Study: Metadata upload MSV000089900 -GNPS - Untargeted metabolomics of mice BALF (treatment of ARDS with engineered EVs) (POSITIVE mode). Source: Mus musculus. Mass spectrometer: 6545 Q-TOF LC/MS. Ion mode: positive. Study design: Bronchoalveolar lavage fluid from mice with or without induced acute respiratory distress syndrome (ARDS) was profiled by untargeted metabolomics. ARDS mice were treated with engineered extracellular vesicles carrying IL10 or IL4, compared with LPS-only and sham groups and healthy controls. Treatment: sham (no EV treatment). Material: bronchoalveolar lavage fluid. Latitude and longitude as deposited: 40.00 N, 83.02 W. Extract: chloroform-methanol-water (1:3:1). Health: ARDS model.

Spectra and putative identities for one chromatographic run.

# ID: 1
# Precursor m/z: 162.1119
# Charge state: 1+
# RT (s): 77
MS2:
57.0338 | 55 (C3H5O+); 60.0809 | 330 (C3H10N+); 85.0283 | 87 (C4H5O2+)
102.0908 | 111 (C5H12NO+); 103.0386 | 419 (C4H7O3+); 162.1122 | 999 (precursor)
Call: Ion formula C7H16NO3+; adduct and structure open.

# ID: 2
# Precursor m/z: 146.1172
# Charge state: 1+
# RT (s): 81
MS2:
60.0800 | 611 (C3H10N+); 72.0824 | 24; 82.0630 | 19
87.0438 | 999 (C4H7O2+); 146.1169 | 877 (precursor)
Call: Ion formula C7H16NO2+; adduct and structure open.

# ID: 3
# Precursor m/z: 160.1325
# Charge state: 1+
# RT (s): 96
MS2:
55.0537 | 421 (C4H7+); 55.0825 | 9; 58.0640 | 23
59.0494 | 68 (C3H7O+); 60.0802 | 495 (C3H10N+); 83.0488 | 291 (C5H7O+)
84.0427 | 10; 101.0596 | 730 (C5H9O2+); 101.8559 | 8
160.1326 | 999 (precursor)
Call: Ion formula C8H18NO2+; adduct and structure open.

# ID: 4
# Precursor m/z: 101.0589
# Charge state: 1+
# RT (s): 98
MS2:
55.0052 | 22; 55.0159 | 74; 55.0539 | 999 (C4H7+)
59.0470 | 34; 60.9850 | 70; 68.9821 | 114
82.9766 | 269; 83.0096 | 26; 83.0510 | 48
101.0589 | 148 (precursor)
Call: Ion formula C5H9O2+; adduct and structure open. Possibly formed in the source.

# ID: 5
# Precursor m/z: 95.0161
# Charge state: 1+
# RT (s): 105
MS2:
58.9521 | 27; 62.9892 | 485 (CH3OS+); 63.9968 | 68
64.9676 | 70; 65.0032 | 42; 78.0129 | 30
79.9916 | 127; 82.9770 | 43; 95.0168 | 999 (precursor)
Call: Ion formula C2H7O2S+; adduct and structure open.

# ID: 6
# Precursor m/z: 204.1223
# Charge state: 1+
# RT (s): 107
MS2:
60.0805 | 105 (C3H10N+); 85.0282 | 999 (C4H5O2+); 85.0742 | 15
144.1016 | 39; 145.0496 | 61 (C6H9O4+); 204.1217 | 163 (precursor)
Call: Ion formula C9H18NO4+; adduct and structure open.

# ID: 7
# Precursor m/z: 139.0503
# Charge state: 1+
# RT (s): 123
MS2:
66.0329 | 30 (C4H4N+); 68.0374 | 44; 68.0481 | 54
79.0217 | 61; 80.9467 | 36; 93.0441 | 180 (C5H5N2+)
95.0600 | 160 (C5H7N2+); 97.0398 | 32 (C4H5N2O+); 121.0387 | 999 (C6H5N2O+)
139.0488 | 643 (precursor)
Call: Putatively Urocanic acid (C6H6N2O2, [M+H]+): n1c[nH]c(C=CC(=O)O)c1

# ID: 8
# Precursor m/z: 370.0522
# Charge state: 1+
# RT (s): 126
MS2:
119.0106 | 398; 120.9646 | 481; 136.0630 | 104
158.0437 | 999; 214.9397 | 54; 234.9962 | 230
250.0898 | 79 (C8H13N5NaO3+); 272.0744 | 116; 358.4304 | 84
370.0546 | 84 (precursor)
Call: Neutral formula C10H14N5O7P ([M+Na]+); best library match adenosine 5'-monophosphate, SMILES Nc1ncnc2c1ncn2C1OC(COP(=O)(O)O)C(O)C1O.

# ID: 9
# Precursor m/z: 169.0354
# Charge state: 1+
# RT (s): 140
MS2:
70.0400 | 46; 96.0179 | 56 (C3H2N3O+); 98.0355 | 47 (C3H4N3O+)
123.0261 | 51; 124.0138 | 32 (C4H2N3O2+); 126.0285 | 297 (C4H4N3O2+)
141.0408 | 606 (C4H5N4O2+); 151.0235 | 74 (C5H3N4O2+); 152.0090 | 377
169.0342 | 999 (precursor)
Call: Putatively Uric acid (C5H4N4O3, [M+H]+): O=c1[nH]c(=O)c2[nH]c(=O)[nH]c2[nH]1

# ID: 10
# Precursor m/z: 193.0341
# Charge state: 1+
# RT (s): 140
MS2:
61.0287 | 27; 68.9966 | 316 (C3HO2+); 69.9990 | 22
87.0062 | 68; 100.9886 | 32; 111.0075 | 852 (C5H3O3+)
115.0048 | 148; 129.0175 | 617 (C5H5O4+); 139.0021 | 999
157.0126 | 99 (C6H5O5+)
Call: Citric acid, C6H8O7, [M+H]+, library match (level 2). SMILES O=C(O)CC(O)(CC(=O)O)C(=O)O

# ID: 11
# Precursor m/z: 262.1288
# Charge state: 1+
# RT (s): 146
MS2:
60.0807 | 175 (C3H10N+); 69.9835 | 102; 80.0061 | 49
85.0280 | 999 (C4H5O2+); 103.0381 | 127 (C4H7O3+); 144.1022 | 82 (C7H14NO2+)
198.9799 | 168; 203.0528 | 136 (C8H11O6+); 212.9971 | 54
262.1278 | 644 (precursor)
Call: CAR 4:1;O2, C11H19NO6, [M+H]+; acylcarnitine by its class-specific fragments.

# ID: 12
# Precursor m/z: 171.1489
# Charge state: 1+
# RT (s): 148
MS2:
55.0533 | 73 (C4H7+); 58.0648 | 999 (C3H8N+); 73.0756 | 41 (C3H9N2+)
82.0642 | 41 (C5H8N+); 96.0811 | 152 (C6H10N+); 113.1068 | 60 (C6H13N2+)
114.0903 | 45 (C6H12NO+); 153.1382 | 55 (C9H17N2+); 154.1211 | 84 (C9H16NO+)
171.1485 | 404 (precursor)
Call: Likely formula C9H18N2O ([M+H]+, ion C9H19N2O+).
Structure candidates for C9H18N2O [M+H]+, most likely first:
  CC1(C)CC(=NO)CC(C)(C)N1, p=0.38
  not listed, p=0.62

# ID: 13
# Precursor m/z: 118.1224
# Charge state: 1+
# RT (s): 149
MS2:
55.0529 | 20; 58.0633 | 13; 59.0721 | 70
86.0963 | 999 (C5H12N+); 100.1112 | 74 (C6H14N+); 101.1192 | 142
118.1219 | 247 (precursor)
Call: Ion formula C6H16NO+; adduct and structure open.
Structure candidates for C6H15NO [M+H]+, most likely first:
  N,N-diethylethanamine oxide, CC[N+]([O-])(CC)CC, p=0.11
  not listed, p=0.89

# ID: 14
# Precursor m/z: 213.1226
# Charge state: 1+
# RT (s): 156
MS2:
70.0650 | 999 (C4H8N+); 72.0414 | 69; 84.9569 | 88
116.0695 | 161 (C5H10NO2+); 120.9546 | 51; 162.9350 | 37
163.0088 | 42; 176.9071 | 112; 194.9278 | 174
194.9572 | 44
Call: Likely formula C10H16N2O3 ([M+H]+, ion C10H17N2O3+).
Structure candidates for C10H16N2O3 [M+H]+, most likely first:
  Pro-Pro, O=C(O)C1CCCN1C(=O)C1CCCN1, p=0.29
  not listed, p=0.71

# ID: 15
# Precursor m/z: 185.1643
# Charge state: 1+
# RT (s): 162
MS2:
58.0651 | 517 (C3H8N+); 81.0686 | 115 (C6H9+); 84.0791 | 76
112.0752 | 923 (C6H10NO+); 123.1154 | 511 (C9H15+); 136.9306 | 74
152.9059 | 86; 152.9763 | 72; 168.1368 | 224 (C10H18NO+)
185.1644 | 999 (precursor)
Call: Ion formula C10H21N2O+; adduct and structure open.

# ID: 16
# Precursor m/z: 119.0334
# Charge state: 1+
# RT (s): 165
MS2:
55.0175 | 533 (C3H3O+); 57.0157 | 16; 68.9811 | 97
73.0279 | 999 (C3H5O2+); 73.0629 | 16; 73.0899 | 18
86.9634 | 16; 86.9930 | 10; 90.9003 | 25
101.0231 | 602 (C4H5O3+)
Call: Likely formula C4H6O4 ([M+H]+, ion C4H7O4+).
Structure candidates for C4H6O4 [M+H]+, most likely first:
  Succinic acid, O=C(O)CCC(=O)O, p=0.34
  not listed, p=0.66

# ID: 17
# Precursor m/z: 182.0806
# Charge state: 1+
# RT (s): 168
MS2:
91.0530 | 287 (C7H7+); 93.0683 | 52; 95.0478 | 87 (C6H7O+)
119.0486 | 372 (C8H7O+); 121.0656 | 38; 123.0442 | 484 (C7H7O2+)
136.0750 | 999 (C8H10NO+); 147.0428 | 296 (C9H7O2+); 165.0537 | 191 (C9H9O3+)
182.0807 | 32 (precursor)
Call: [M+H]+, C9H11NO3, NC(Cc1ccc(O)cc1)C(=O)O, Tyrosine [level 2]

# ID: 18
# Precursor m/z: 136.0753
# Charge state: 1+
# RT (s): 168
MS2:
55.9318 | 19; 65.0386 | 43 (C5H5+); 81.0064 | 30
81.0343 | 22; 91.0538 | 999 (C7H7+); 91.0987 | 27
107.0492 | 55 (C7H7O+); 118.9199 | 54; 119.0491 | 233 (C8H7O+)
136.0757 | 236 (precursor)
Call: Ion formula C8H10NO+; adduct and structure open. Possibly formed in the source.

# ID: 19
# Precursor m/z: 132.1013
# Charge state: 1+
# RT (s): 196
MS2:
55.9332 | 138; 55.9428 | 110; 59.9394 | 81
68.9825 | 137; 69.0698 | 97 (C5H9+); 80.9970 | 125
86.0962 | 999 (C5H12N+); 86.9528 | 135; 88.9669 | 111
99.9331 | 93
Call: Likely formula C6H13NO2 ([M+H]+, ion C6H14NO2+).
Structure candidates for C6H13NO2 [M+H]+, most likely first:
  Isoleucine, CCC(C)C(N)C(=O)O, p=0.13
  Leucine, CC(C)CC(N)C(=O)O, p=0.09
  not listed, p=0.78

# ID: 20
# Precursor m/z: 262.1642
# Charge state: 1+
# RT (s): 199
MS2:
59.0491 | 57 (C3H7O+); 60.0811 | 100 (C3H10N+); 85.0280 | 999 (C4H5O2+)
103.0388 | 56 (C4H7O3+); 144.0990 | 68; 145.0491 | 408 (C6H9O4+)
146.0524 | 52; 185.0798 | 32; 204.1195 | 39
262.1642 | 456 (precursor)
Call: Lipid: CAR 5:0;O (C12H23NO5, [M+H]+).

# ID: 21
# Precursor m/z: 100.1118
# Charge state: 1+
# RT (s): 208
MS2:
55.0536 | 999 (C4H7+); 56.9637 | 76; 59.9667 | 151
68.9819 | 524; 70.9394 | 40; 71.9514 | 83
72.9385 | 108; 82.9759 | 47; 83.0850 | 839 (C6H11+)
100.1112 | 315 (precursor)
Call: Ion formula C6H14N+; adduct and structure open.

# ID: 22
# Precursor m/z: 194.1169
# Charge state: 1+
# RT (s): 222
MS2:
58.0647 | 122 (C3H8N+); 59.0716 | 137; 84.9595 | 81
106.0648 | 95 (C7H8N+); 119.0089 | 85; 127.0004 | 86
135.0437 | 999 (C8H7O2+); 138.9113 | 87; 146.0230 | 98
194.1184 | 436 (precursor)
Call: Likely formula C11H15NO2 ([M+H]+, ion C11H16NO2+).

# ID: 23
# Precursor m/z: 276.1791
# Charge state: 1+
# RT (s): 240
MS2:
55.0520 | 149; 60.0822 | 196; 85.0282 | 999 (C4H5O2+)
86.0914 | 84; 87.0416 | 108; 88.0762 | 110 (C4H10NO+)
97.0644 | 265 (C6H9O+); 115.0759 | 502 (C6H11O2+); 199.0962 | 91 (C10H15O4+)
208.8966 | 106
Call: Lipid: CAR 6:0;O (C13H25NO5, [M+H]+). Only the carbons, unsaturation and extra oxygens of the chain are known.

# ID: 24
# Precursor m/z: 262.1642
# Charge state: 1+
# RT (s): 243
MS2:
61.0841 | 253; 85.0279 | 999 (C4H5O2+); 100.1130 | 225
139.0742 | 245 (C8H11O2+); 140.9727 | 264; 152.9905 | 219
184.0257 | 275; 203.0885 | 300; 244.9181 | 291
262.1628 | 614 (precursor)
Call: [M+H]+ of CAR 5:0;O, C12H23NO5 (rule-based lipid annotation).

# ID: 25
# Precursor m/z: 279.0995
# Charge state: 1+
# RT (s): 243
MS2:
56.0490 | 138 (C3H6N+); 84.0426 | 258; 102.0534 | 140
104.0528 | 999 (C4H10NS+); 122.0605 | 62 (C7H8NO+); 130.0493 | 108 (C5H8NO3+)
133.0312 | 452 (C5H9O2S+); 150.0578 | 550 (C5H12NO2S+); 170.0618 | 94 (C8H12NOS+)
216.0661 | 117
Call: Formula C10H18N2O5S, ion [M+H]+. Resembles gamma-Glutamylmethionine (CSCCC(NC(=O)CCC(N)C(=O)O)C(=O)O) but not peak for peak; possibly an isomer.

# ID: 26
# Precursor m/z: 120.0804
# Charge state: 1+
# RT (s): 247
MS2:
51.0207 | 12; 77.0379 | 119 (C6H5+); 84.9575 | 17
91.0538 | 102 (C7H7+); 92.0513 | 14; 93.0699 | 118 (C7H9+)
94.0608 | 14; 103.0538 | 693 (C8H7+); 118.0614 | 17
120.0802 | 999 (precursor)
Call: Ion formula C8H10N+; adduct and structure open.

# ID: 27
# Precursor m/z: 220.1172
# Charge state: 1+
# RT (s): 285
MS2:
72.0434 | 188 (C3H6NO+); 90.0547 | 999 (C3H8NO2+); 95.0467 | 142
98.0229 | 373 (C4H4NO2+); 100.0387 | 156 (C4H6NO2+); 103.0737 | 235
124.0749 | 233 (C7H10NO+); 166.0841 | 222; 184.0955 | 229 (C9H14NO3+)
202.1074 | 505 (C9H16NO4+)
Call: Formula C9H17NO5, ion [M+H]+. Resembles pantothenic acid (CC(C)(CO)C(O)C(=O)NCCC(=O)O) but not peak for peak; possibly an isomer.

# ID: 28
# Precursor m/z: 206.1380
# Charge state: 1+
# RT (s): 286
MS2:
57.0705 | 105 (C4H9+); 58.0648 | 121 (C3H8N+); 69.0680 | 75
74.0234 | 215 (C2H4NO2+); 76.0750 | 999 (C3H10NO+); 85.0642 | 148 (C5H9O+)
102.0546 | 183 (C4H8NO2+); 170.1185 | 253; 188.1263 | 428 (C9H18NO3+)
206.1379 | 277 (precursor)
Call: Neutral formula C9H19NO4 ([M+H]+); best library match Dexpanthenol, SMILES CC(C)(CO)C(O)C(=O)NCCCO.

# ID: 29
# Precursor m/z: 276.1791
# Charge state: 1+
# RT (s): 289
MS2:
60.0798 | 75 (C3H10N+); 69.0697 | 97 (C5H9+); 85.0284 | 999 (C4H5O2+)
103.0393 | 120 (C4H7O3+); 115.0740 | 63 (C6H11O2+); 145.0482 | 132 (C6H9O4+)
217.1054 | 47 (C10H17O5+); 230.0988 | 53; 258.0659 | 72
276.1797 | 519 (precursor)
Call: acylcarnitine; CAR 6:0;O; C13H25NO5; [M+H]+.

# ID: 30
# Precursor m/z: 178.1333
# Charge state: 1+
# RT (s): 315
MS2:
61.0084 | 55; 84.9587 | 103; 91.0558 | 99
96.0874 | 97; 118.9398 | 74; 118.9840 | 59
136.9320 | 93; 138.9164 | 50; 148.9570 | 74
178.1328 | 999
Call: Unknown.

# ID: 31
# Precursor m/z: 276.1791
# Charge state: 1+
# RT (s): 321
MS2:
60.0806 | 121 (C3H10N+); 69.0694 | 116 (C5H9+); 84.9587 | 98
85.0276 | 999 (C4H5O2+); 97.0661 | 89; 103.0356 | 87
145.0507 | 93; 217.1093 | 69; 259.1136 | 123
276.1772 | 381 (precursor)
Call: [M+H]+ of CAR 6:0;O, C13H25NO5 (rule-based lipid annotation).

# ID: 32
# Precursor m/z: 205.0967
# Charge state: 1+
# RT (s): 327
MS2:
115.0542 | 40 (C9H7+); 118.0637 | 103 (C8H8N+); 124.9642 | 39
132.0804 | 50 (C9H10N+); 144.0798 | 233 (C10H10N+); 146.0600 | 999 (C9H8NO+)
154.9742 | 112; 159.0902 | 115 (C10H11N2+); 170.0612 | 76
188.0694 | 781 (C11H10NO2+)
Call: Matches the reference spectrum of Tryptophan. Formula C11H12N2O2, ion [M+H]+, structure NC(Cc1c[nH]c2ccccc12)C(=O)O. Could also be O=C(O)CNCc1c[nH]c2ccccc12.

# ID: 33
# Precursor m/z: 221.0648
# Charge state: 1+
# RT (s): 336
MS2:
68.9965 | 125 (C3HO2+); 111.0064 | 284 (C5H3O3+); 115.0380 | 138 (C5H7O3+)
129.0171 | 400 (C5H5O4+); 139.0023 | 999; 157.0107 | 100
157.0493 | 198 (C7H9O4+); 185.0443 | 54 (C8H9O5+); 188.8782 | 56
206.0770 | 56
Call: Likely formula C8H12O7 ([M+H]+, ion C8H13O7+).
Structure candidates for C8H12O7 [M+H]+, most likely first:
  2-(2-ethoxy-2-oxoethyl)-2-hydroxybutanedioic acid, CCOC(=O)CC(O)(CC(=O)O)C(=O)O, p=0.40
  Citronensauredimethylester, COC(=O)CC(O)(CC(=O)OC)C(=O)O, p=0.04
  3-ethoxycarbonyl-3-hydroxypentanedioic acid, CCOC(=O)C(O)(CC(=O)O)CC(=O)O, p=0.03
  not listed, p=0.53

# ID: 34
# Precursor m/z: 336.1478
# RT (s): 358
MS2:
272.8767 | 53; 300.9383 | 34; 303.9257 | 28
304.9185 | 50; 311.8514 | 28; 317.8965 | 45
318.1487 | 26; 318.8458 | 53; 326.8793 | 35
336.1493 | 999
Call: Unknown.

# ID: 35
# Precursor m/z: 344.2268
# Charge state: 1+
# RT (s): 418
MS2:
73.0648 | 22; 89.0595 | 999 (C4H9O2+); 133.0851 | 485 (C6H13O3+)
177.1123 | 136 (C8H17O4+); 228.1212 | 23; 239.1461 | 34
245.8327 | 36; 250.9318 | 38; 309.1681 | 20
327.2009 | 109 (C14H31O8+)
Call: Best structure, with high confidence: heptaethylene glycol, OCCOCCOCCOCCOCCOCCOCCO (C14H30O8, [M+NH4]+).
Structure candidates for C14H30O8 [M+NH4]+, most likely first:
  heptaethylene glycol, OCCOCCOCCOCCOCCOCCOCCO, p=0.94
  not listed, p=0.06

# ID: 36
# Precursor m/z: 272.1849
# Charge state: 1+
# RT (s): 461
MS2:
70.0633 | 114; 79.0546 | 23; 111.0436 | 44 (C6H7O2+)
180.9367 | 26; 206.9813 | 24; 212.9318 | 29
226.1791 | 999 (C13H24NO2+); 254.1735 | 142 (C14H24NO3+); 255.1774 | 28
272.1848 | 943 (precursor)
Call: Likely formula C14H25NO4 ([M+H]+, ion C14H26NO4+). Class: Carboxylic acids and derivatives.

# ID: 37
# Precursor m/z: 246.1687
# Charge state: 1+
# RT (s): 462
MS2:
69.0707 | 133 (C5H9+); 90.0522 | 58; 107.0864 | 66
151.9224 | 44; 170.9218 | 56; 182.1526 | 225 (C11H20NO+)
183.1555 | 52; 200.1641 | 999 (C11H22NO2+); 207.9198 | 43
246.1684 | 240 (precursor)
Call: Ion formula C12H24NO4+; adduct and structure open. Class: Carboxylic acids and derivatives.

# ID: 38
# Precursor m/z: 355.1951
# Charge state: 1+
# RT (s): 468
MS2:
73.0281 | 620 (C3H5O2+); 73.0640 | 55 (C4H9O+); 89.0589 | 999 (C4H9O2+)
91.0744 | 44 (C4H11O2+); 117.0521 | 42; 133.0848 | 317 (C6H13O3+)
208.1063 | 23; 239.9295 | 29; 258.8673 | 41
290.9337 | 29
Call: Likely formula C15H30O9 ([M+H]+, ion C15H31O9+).
Structure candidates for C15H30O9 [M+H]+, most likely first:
  O=COCCOCCOCCOCCOCCOCCOCCO (in silico), p=0.22
  not listed, p=0.78
